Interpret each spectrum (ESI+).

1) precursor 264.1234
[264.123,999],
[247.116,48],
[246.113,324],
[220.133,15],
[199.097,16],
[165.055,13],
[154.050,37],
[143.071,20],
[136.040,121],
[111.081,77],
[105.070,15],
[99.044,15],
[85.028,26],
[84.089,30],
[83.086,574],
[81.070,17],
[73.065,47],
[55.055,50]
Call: Likely formula C14H17NO4 ([M+H]+, ion C14H18NO4+). Likely class: Benzene and substituted derivatives. (p = 1.00). Elutes at 3.8 min.
Candidates for C14H17NO4 [M+H]+, with the chance of each: 5-(cyclohexanecarbonylamino)-2-hydroxybenzoic acid, O=C(O)c1cc(NC(=O)C2CCCCC2)ccc1O (28%); CC1(C(=O)Nc2ccc(O)c(C(=O)O)c2)CCCC1 (7%); something else (65%)
Fragment ions: 264.123 C14H18NO4+ (precursor); 246.113 C14H16NO3+ (loss of H2O); 154.050 C7H8NO3+ (loss of C7H10O); 136.040 C7H6NO2+ (loss of C7H12O2); 111.081 C7H11O+ (loss of C7H7NO3); 85.028 C4H5O2+ (loss of C10H13NO2); 83.086 C6H11+ (loss of C8H7NO4); 73.065 C4H9O+ (loss of C10H9NO3); 55.055 C4H7+

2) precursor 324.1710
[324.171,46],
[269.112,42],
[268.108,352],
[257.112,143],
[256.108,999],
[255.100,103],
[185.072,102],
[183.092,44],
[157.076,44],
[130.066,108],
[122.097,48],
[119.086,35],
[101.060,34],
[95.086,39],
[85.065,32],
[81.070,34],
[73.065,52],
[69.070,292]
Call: Tentative: neoechinulin A (C19H21N3O2, [M+H]+), C=CC(C)(C)c1[nH]c2ccccc2c1C=C1NC(=O)C(C)NC1=O, or a close isomer. The isomer C=CC(C)(C)c1[nH]c2ccccc2c1Cc1[nH]c(=O)c(C)nc1O fits about as well. (Organic acids and derivatives / Carboxylic acids and derivatives). Elutes at 3.8 min.
Fragment ions: 324.171 C19H22N3O2+ (precursor); 268.108 C15H14N3O2+ (loss of C4H8); 256.108 C14H14N3O2+ (loss of C5H8); 255.100 C14H13N3O2+•; 185.072 C11H9N2O+ (loss of C8H13NO); 183.092 C12H11N2+ (loss of C7H11NO2); 157.076 C10H9N2+ (loss of C9H13NO2); 130.066 C9H8N+ (loss of C10H14N2O2); 69.070 C5H9+

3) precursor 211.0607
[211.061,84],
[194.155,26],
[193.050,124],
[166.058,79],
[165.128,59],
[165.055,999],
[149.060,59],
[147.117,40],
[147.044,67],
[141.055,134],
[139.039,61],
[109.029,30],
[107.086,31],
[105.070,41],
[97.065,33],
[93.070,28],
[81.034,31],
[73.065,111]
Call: The ion is C10H11O5+. (p = 1.00). Elutes at 3.8 min.
Fragment ions: 211.061 C10H11O5+ (precursor); 193.050 C10H9O4+ (loss of H2O); 165.055 C9H9O3+ (loss of CH2O2); 149.060 C9H9O2+ (loss of CH2O3); 147.044 C9H7O2+ (loss of CH2O2 + H2O); 141.055 C7H9O3+ (loss of C3H2O2); 139.039 C7H7O3+ (loss of C3H4O2); 105.070 C8H9+ (loss of C2H2O5)

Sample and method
Sample origin: Homo sapiens
Instrument: Q Exactive
Preparation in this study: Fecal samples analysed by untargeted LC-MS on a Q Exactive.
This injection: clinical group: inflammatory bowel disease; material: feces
Dataset: IBD Stool Samples Metabolomics
